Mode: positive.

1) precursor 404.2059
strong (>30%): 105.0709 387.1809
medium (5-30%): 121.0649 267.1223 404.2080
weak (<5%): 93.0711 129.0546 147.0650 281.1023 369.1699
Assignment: Likely formula C22H26O6 ([M+NH4]+, ion C22H30NO6+). Retention 39 s.
Possible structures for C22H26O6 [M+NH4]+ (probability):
  Cc1ccc(C2OC3COC(c4ccc(C)cc4)OC3C(C(O)CO)O2)cc1 (0.47)
  Cc1cccc(C2OC3COC(c4cccc(C)c4)OC3C(C(O)CO)O2)c1 (0.06)
  Cc1ccccc1C1OC2COC(c3ccccc3C)OC2C(C(O)CO)O1 (0.05)
  Cc1ccc(C2OCC(C3OC(c4ccc(C)cc4)OC3C(O)CO)O2)cc1 (0.04)
  other (0.38)
Annotated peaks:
  m/z 404.2080 precursor
  m/z 387.1809 C22H27O6+ (NH3 lost)
  m/z 267.1223 C14H19O5+
  m/z 147.0650 C6H11O4+
  m/z 121.0649 C8H9O+
  m/z 105.0709 C8H9+

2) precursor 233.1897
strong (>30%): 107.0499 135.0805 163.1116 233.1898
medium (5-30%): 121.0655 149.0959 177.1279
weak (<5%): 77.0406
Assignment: Ion formula C16H25O+; adduct and structure open. Retention 80 s.
Annotated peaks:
  m/z 233.1898 precursor
  m/z 177.1279 C12H17O+ (C4H8 lost)
  m/z 163.1116 C11H15O+ (C5H10 lost)
  m/z 149.0959 C10H13O+ (C6H12 lost)
  m/z 135.0805 C9H11O+ (C7H14 lost)
  m/z 121.0655 C8H9O+
  m/z 107.0499 C7H7O+

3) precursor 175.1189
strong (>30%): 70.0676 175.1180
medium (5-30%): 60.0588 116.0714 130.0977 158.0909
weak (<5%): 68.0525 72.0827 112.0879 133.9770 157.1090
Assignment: [M+H]+ of Arginine (C6H14N4O2); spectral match. N=C(N)NCCCC(N)C(=O)O. Belongs to Organic acids and derivatives / Carboxylic acids and derivatives. Retention 82 s.
Annotated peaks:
  m/z 175.1180 precursor
  m/z 157.1090 C6H13N4O+ (H2O lost)
  m/z 130.0977 C5H12N3O+ (CH3NO lost)
  m/z 116.0714 C5H10NO2+ (piece *CCCC(N)C(=O)O)
  m/z 112.0879 C5H10N3+ (CH5NO2 lost)

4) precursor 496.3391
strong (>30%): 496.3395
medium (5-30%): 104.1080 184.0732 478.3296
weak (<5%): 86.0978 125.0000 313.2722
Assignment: [M+H]+ of LPC 16:0, C24H50NO7P (rule-based lipid annotation). Retention 103 s.
Annotated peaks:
  m/z 496.3395 precursor
  m/z 478.3296 C24H49NO6P+ (H2O lost)
  m/z 313.2722 C19H37O3+
  m/z 184.0732 C5H15NO4P+
  m/z 125.0000 C2H6O4P+
  m/z 104.1080 C5H14NO+

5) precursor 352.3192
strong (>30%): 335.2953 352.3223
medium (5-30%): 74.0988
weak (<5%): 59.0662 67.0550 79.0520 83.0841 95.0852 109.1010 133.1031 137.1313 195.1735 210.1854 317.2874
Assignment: Ion formula C22H42NO2+; adduct and structure open. Retention 118 s.
Annotated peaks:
  m/z 352.3223 precursor
  m/z 335.2953 C22H39O2+ (NH3 lost)
  m/z 210.1854 C13H24NO+
  m/z 195.1735 C13H23O+
  m/z 137.1313 C10H17+
  m/z 109.1010 C8H13+
  m/z 95.0852 C7H11+
  m/z 67.0550 C5H7+

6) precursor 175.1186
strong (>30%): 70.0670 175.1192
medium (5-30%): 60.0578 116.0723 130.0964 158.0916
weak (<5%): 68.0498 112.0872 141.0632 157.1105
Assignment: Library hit: Arginine; C6H14N4O2; [M+H]+; N=C(N)NCCCC(N)C(=O)O. Class: Organic acids and derivatives / Carboxylic acids and derivatives. Retention 146 s.
Annotated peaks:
  m/z 175.1192 precursor
  m/z 158.0916 C6H12N3O2+ (NH3 lost)
  m/z 130.0964 C5H12N3O+ (CH3NO lost)
  m/z 112.0872 C5H10N3+ (CH5NO2 lost)

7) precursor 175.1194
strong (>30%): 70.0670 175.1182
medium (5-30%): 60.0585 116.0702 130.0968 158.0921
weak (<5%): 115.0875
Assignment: Putatively Arginine (C6H14N4O2, [M+H]+): N=C(N)NCCCC(N)C(=O)O. (Organic acids and derivatives > Carboxylic acids and derivatives). Retention 288 s.
Annotated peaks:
  m/z 175.1182 precursor
  m/z 158.0921 C6H12N3O2+ (NH3 lost)
  m/z 130.0968 C5H12N3O+ (CH3NO lost)
  m/z 116.0702 C5H10NO2+ (piece *CCCC(N)C(=O)O)
  m/z 115.0875 C5H11N2O+ (CH4N2O lost)

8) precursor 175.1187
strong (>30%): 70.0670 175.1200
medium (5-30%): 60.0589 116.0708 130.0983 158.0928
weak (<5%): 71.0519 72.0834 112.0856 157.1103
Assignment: Level 2: Arginine | C6H14N4O2 | [M+H]+ | N=C(N)NCCCC(N)C(=O)O. Belongs to Organic acids and derivatives > Carboxylic acids and derivatives. Retention 321 s.
Annotated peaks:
  m/z 175.1200 precursor
  m/z 158.0928 C6H12N3O2+ (NH3 lost)
  m/z 130.0983 C5H12N3O+ (CH3NO lost)
  m/z 116.0708 C5H10NO2+ (piece *CCCC(N)C(=O)O)
  m/z 112.0856 C5H10N3+ (CH5NO2 lost)

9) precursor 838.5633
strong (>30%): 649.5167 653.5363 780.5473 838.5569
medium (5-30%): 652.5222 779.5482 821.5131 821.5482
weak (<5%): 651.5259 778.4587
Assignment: Ion formula C46H81NO10P+; adduct and structure open. Likely class: Glycerophospholipids. Retention 328 s.
Annotated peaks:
  m/z 838.5569 precursor
  m/z 780.5473 C44H79NO8P+ (C2H2O2 lost)
  m/z 653.5363 C39H73O7+

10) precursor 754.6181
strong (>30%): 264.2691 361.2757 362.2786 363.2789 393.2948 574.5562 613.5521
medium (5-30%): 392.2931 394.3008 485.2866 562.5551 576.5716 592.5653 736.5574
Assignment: Lipid: HexCer 18:1;O2/20:1 (C44H83NO8, [M+H]+). Retention 434 s.
Annotated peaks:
  m/z 613.5521 C41H73O3+
  m/z 592.5653 C38H74NO3+
  m/z 576.5716 C38H74NO2+
  m/z 574.5562 C38H72NO2+
  m/z 562.5551 C37H72NO2+
  m/z 392.2931 C27H38NO+
  m/z 363.2789 C22H37NO3+•
  m/z 362.2786 C23H38O3+•
  m/z 264.2691 C18H34N+

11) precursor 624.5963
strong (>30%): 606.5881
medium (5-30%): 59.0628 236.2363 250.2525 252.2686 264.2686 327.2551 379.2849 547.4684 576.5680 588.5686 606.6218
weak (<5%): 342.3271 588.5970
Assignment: Unknown. Retention 449 s.

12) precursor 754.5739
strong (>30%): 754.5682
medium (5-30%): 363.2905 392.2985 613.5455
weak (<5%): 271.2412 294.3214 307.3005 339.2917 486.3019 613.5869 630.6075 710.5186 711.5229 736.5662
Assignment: Ion formula C43H81NO7P+; adduct and structure open. Likely class: Glycerophospholipids. Retention 459 s.
Annotated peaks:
  m/z 754.5682 precursor
  m/z 736.5662 C43H79NO6P+ (H2O lost)
  m/z 711.5229 C40H74NO7P+•
  m/z 363.2905 C23H39O3+
  m/z 307.3005 C21H39O+
  m/z 271.2412 C20H31+

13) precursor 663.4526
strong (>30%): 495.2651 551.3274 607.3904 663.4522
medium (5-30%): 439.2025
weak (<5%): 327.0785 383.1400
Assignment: Level 2: Tris(2,4-di-tert-butylphenyl)phosphate | C42H63O4P | [M+H]+ | CC(C)(C)c1ccc(OP(=O)(Oc2ccc(C(C)(C)C)cc2C(C)(C)C)Oc2ccc(C(C)(C)C)cc2C(C)(C)C)c(C(C)(C)C)c1. (Organic acids and derivatives / Organic phosphoric acids and derivatives). Retention 463 s.
Annotated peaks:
  m/z 663.4522 precursor
  m/z 607.3904 C38H56O4P+ (C4H8 lost)
  m/z 551.3274 C34H48O4P+
  m/z 495.2651 C30H40O4P+
  m/z 439.2025 C26H32O4P+
  m/z 383.1400 C22H24O4P+

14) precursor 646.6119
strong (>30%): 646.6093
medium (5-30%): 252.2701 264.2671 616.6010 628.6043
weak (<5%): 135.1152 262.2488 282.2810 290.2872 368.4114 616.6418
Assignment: [M+H]+ of Cer 18:1;O2/24:2, C42H79NO3 (rule-based lipid annotation). Retention 467 s.
Annotated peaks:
  m/z 646.6093 precursor
  m/z 628.6043 C42H78NO2+ (H2O lost)
  m/z 616.6010 C41H78NO2+ (CH2O lost)
  m/z 264.2671 C18H34N+
  m/z 252.2701 C17H34N+

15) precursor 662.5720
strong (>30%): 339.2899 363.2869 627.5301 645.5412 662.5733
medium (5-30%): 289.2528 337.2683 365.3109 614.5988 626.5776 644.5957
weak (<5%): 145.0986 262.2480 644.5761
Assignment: Fragments are those of a diacylglycerol. Mass fits DG 18:1_20:3, C41H72O5, as [M+NH4]+. Chain lengths come from the fragments; sn-positions and double-bond positions are open. Retention 469 s.
Annotated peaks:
  m/z 662.5733 precursor
  m/z 645.5412 C41H73O5+ (NH3 lost)
  m/z 627.5301 C41H71O4+ (H2O + NH3 lost)
  m/z 363.2869 C23H39O3+
  m/z 339.2899 C21H39O3+
  m/z 289.2528 C20H33O+

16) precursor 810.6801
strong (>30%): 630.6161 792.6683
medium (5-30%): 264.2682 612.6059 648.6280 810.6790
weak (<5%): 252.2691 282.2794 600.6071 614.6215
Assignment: Ion formula C48H92NO8+; adduct and structure open. Likely class: Sphingolipids. Retention 469 s.
Annotated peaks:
  m/z 810.6790 precursor
  m/z 792.6683 C48H90NO7+ (H2O lost)
  m/z 648.6280 C42H82NO3+
  m/z 630.6161 C42H80NO2+
  m/z 614.6215 C42H80NO+
  m/z 612.6059 C42H78NO+
  m/z 600.6071 C41H78NO+
  m/z 282.2794 C18H36NO+
  m/z 264.2682 C18H34N+

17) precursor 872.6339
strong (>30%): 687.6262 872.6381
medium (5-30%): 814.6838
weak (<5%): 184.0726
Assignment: Lipid: PS 42:2 (C48H90NO10P, [M+H]+). Retention 470 s.
Annotated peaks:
  m/z 872.6381 precursor
  m/z 687.6262 C45H83O4+

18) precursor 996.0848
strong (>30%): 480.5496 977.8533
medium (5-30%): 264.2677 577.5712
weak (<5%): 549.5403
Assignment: Unassigned. Retention 573 s.

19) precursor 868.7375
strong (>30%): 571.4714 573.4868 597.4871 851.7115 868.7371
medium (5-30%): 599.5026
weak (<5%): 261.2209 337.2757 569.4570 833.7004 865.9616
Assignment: Lipid: TG 52:6 (C55H94O6, [M+NH4]+). Retention 585 s.
Annotated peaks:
  m/z 868.7371 precursor
  m/z 851.7115 C55H95O6+ (NH3 lost)
  m/z 833.7004 C55H93O5+ (H2O + NH3 lost)
  m/z 599.5026 C39H67O4+
  m/z 597.4871 C39H65O4+
  m/z 573.4868 C37H65O4+
  m/z 571.4714 C37H63O4+
  m/z 261.2209 C18H29O+

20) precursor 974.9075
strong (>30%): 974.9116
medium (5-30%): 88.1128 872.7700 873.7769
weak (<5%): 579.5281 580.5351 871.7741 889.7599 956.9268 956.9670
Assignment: No annotation. Retention 652 s.

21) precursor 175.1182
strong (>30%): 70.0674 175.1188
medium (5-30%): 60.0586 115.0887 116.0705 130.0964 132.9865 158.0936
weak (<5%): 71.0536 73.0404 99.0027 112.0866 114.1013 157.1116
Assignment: Level 2: Arginine | C6H14N4O2 | [M+H]+ | N=C(N)NCCCC(N)C(=O)O. (Carboxylic acids and derivatives). Retention 704 s.
Annotated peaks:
  m/z 175.1188 precursor
  m/z 130.0964 C5H12N3O+ (CH3NO lost)
  m/z 116.0705 C5H10NO2+ (piece *CCCC(N)C(=O)O)
  m/z 114.1013 C5H12N3+ (CH3NO2 lost)
  m/z 112.0866 C5H10N3+ (CH5NO2 lost)

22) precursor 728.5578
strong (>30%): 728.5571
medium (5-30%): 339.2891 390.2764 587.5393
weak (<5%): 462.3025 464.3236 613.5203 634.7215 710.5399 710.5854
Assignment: Likely formula C41H78NO7P ([M+H]+, ion C41H79NO7P+). Likely class: Glycerophospholipids. Retention 740 s.
Annotated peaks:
  m/z 728.5571 precursor
  m/z 587.5393 C39H71O3+
  m/z 339.2891 C21H39O3+

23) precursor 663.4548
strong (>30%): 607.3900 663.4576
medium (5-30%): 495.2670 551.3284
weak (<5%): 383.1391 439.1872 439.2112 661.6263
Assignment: Level 2: Tris(2,4-di-tert-butylphenyl)phosphate | C42H63O4P | [M+H]+ | CC(C)(C)c1ccc(OP(=O)(Oc2ccc(C(C)(C)C)cc2C(C)(C)C)Oc2ccc(C(C)(C)C)cc2C(C)(C)C)c(C(C)(C)C)c1. (Organic phosphoric acids and derivatives). Retention 742 s.
Annotated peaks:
  m/z 663.4576 precursor
  m/z 607.3900 C38H56O4P+ (C4H8 lost)
  m/z 551.3284 C34H48O4P+
  m/z 495.2670 C30H40O4P+
  m/z 383.1391 C22H24O4P+

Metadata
Organism or sample type: Mus musculus
Time: 16 weeks of age
Strain: C57BL/6
Material: dorsal root ganglia
Treatment: high-fat diet
Dataset: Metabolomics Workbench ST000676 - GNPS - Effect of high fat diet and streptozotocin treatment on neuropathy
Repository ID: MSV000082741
